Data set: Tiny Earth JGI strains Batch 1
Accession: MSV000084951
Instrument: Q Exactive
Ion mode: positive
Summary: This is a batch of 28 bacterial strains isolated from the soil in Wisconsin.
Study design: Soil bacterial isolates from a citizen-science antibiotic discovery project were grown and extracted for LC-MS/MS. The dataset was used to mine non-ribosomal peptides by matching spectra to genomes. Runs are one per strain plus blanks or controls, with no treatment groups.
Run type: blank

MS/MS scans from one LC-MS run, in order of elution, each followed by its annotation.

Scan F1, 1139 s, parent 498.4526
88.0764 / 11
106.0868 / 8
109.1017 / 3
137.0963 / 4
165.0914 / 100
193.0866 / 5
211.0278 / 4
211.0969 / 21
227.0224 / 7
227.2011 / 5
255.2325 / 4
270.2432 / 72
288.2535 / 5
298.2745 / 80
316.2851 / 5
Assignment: Ion formula C30H60NO4+; adduct and structure open.

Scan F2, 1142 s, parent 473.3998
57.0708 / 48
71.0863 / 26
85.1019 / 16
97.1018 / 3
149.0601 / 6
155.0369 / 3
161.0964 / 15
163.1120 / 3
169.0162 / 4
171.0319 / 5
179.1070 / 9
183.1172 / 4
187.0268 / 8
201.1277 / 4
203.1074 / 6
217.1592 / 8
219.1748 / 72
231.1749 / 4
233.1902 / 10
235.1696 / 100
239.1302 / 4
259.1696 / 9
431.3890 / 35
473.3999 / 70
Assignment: Ion formula probably C31H53O3+.

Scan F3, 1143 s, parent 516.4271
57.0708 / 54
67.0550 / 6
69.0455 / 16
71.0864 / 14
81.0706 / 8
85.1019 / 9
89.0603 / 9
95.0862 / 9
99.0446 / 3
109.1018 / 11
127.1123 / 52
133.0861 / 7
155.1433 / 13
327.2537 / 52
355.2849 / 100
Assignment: Likely formula C29H54O6 ([M+NH4]+, ion C29H58NO6+). Likely class: Glycerolipids.

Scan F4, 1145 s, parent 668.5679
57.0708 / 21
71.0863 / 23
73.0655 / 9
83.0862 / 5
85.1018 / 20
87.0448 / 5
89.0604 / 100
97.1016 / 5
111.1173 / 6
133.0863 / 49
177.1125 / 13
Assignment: Likely formula C36H74O9 ([M+NH4]+, ion C36H78NO9+).

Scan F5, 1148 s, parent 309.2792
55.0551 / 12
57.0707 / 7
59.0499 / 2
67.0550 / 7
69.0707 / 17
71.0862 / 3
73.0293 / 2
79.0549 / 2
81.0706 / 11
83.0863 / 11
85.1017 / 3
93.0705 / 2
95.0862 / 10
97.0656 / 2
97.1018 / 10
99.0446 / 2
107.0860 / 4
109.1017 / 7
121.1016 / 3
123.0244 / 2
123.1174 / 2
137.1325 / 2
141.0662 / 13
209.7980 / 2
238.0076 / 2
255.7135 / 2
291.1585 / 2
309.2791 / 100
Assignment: Ion formula C20H37O2+; adduct and structure open.

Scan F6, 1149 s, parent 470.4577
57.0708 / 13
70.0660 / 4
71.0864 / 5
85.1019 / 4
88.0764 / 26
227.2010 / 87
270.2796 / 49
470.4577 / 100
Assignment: Ion formula probably C29H60NO3+.

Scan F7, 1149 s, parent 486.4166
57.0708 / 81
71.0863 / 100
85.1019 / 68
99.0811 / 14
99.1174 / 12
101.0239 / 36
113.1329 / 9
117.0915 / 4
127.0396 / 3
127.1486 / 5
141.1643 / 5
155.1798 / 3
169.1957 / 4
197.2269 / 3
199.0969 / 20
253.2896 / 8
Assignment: Likely formula C28H52O5 ([M+NH4]+, ion C28H56NO5+).

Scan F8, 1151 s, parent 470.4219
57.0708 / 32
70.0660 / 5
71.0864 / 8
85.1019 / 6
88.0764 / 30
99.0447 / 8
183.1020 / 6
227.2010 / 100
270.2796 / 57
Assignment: Ion formula probably C28H56NO4+.

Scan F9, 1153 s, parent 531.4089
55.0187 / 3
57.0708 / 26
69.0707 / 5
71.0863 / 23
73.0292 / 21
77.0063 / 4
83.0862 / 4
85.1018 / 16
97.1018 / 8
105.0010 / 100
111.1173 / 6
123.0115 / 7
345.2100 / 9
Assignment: C30H58O5S, [M+H]+: CCCCCCCCCCCCOC(=O)CCSCCC(=O)OCCCCCCC(O)CCCCC or an isomer (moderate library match). Chain, branch and double-bond positions are not determined.

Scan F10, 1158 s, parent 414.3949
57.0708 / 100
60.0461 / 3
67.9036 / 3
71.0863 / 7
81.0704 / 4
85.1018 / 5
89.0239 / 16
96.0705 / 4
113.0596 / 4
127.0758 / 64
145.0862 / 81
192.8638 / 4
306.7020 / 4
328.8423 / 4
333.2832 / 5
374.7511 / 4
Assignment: Ion formula probably C25H52NO3+.

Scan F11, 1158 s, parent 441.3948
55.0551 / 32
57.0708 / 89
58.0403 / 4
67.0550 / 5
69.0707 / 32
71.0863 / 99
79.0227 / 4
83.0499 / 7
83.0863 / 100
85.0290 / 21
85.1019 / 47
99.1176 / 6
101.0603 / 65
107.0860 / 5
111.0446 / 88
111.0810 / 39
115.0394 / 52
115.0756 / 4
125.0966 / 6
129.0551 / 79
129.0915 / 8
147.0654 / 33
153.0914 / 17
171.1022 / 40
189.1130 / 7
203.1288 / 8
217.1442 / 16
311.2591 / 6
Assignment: Likely formula C27H52O4 ([M+H]+, ion C27H53O4+).

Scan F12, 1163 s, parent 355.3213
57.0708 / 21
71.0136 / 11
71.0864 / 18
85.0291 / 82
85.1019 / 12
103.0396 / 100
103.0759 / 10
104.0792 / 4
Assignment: Ion formula C22H43O3+; adduct and structure open.

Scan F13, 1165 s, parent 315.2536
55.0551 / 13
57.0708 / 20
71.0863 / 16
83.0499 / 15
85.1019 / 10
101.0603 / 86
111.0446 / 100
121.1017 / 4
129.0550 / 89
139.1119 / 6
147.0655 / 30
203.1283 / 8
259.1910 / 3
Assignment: Ion formula C18H35O4+; adduct and structure open.

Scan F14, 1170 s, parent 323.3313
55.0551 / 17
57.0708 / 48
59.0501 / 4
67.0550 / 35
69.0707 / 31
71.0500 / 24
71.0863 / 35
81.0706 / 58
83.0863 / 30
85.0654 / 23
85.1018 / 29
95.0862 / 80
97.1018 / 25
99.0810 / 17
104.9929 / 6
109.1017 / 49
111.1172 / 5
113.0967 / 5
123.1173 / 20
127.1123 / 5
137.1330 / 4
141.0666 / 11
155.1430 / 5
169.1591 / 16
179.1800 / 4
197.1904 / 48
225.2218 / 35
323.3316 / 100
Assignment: Ion formula C22H43O+; adduct and structure open.

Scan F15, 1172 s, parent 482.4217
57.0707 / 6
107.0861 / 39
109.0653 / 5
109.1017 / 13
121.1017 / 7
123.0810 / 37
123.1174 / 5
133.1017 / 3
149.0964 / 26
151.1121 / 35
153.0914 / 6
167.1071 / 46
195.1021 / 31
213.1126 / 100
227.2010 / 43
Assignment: Formula only (level 4): ion C29H56NO4+; adduct uncertain.

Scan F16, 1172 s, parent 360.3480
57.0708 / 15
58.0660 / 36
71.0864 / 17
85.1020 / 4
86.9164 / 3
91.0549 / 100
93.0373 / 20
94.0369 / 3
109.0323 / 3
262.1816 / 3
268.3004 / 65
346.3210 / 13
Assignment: Ion formula C21H46NO3+; adduct and structure open.

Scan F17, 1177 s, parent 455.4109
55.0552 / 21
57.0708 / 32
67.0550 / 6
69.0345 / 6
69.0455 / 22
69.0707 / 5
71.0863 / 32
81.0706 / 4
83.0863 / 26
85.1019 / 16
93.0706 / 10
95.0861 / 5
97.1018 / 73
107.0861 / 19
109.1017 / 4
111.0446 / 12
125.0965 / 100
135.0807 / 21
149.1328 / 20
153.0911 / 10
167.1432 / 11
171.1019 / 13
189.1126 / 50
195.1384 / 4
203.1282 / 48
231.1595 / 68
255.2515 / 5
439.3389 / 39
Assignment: Likely formula C28H54O4 ([M+H]+, ion C28H55O4+).

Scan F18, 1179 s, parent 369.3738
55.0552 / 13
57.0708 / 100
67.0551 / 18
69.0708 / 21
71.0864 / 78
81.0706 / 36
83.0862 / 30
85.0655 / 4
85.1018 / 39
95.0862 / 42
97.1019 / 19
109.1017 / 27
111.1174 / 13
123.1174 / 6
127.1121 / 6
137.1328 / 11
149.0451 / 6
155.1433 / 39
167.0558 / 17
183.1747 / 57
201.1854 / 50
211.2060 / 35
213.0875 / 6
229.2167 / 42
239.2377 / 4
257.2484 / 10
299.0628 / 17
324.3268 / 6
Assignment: Likely formula C24H48O2 ([M+H]+, ion C24H49O2+).
Candidates for C24H48O2 [M+H]+, with the chance of each: lignoceric acid, CCCCCCCCCCCCCCCCCCCCCCCC(=O)O, p=0.17; something else, p=0.83

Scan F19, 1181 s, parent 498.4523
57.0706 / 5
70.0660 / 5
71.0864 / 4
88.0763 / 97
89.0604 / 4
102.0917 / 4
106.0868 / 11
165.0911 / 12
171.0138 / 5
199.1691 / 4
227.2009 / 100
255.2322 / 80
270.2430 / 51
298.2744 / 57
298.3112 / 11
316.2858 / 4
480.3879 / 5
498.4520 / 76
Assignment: Ion formula C30H60NO4+; adduct and structure open.

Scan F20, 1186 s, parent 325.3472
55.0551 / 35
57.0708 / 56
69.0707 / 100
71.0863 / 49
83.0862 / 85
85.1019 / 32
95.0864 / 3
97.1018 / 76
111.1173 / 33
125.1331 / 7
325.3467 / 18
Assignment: Likely formula C22H44O ([M+H]+, ion C22H45O+).

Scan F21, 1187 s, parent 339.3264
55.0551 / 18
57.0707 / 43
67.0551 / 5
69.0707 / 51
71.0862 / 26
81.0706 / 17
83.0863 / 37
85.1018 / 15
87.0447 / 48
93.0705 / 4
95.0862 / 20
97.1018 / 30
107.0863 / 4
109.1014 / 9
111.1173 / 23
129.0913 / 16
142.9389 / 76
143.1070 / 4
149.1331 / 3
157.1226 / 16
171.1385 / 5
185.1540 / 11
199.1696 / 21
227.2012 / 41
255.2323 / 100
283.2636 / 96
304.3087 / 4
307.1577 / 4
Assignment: Ion formula C22H43O2+; adduct and structure open.

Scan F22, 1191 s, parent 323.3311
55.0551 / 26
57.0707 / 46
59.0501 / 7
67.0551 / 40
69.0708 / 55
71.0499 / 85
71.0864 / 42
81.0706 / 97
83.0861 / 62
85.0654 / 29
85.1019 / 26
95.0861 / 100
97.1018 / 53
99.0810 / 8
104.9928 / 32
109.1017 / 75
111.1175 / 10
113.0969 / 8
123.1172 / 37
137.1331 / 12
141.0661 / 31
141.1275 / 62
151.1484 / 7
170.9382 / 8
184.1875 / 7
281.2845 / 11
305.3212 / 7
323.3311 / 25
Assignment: Ion formula C22H43O+; adduct and structure open.
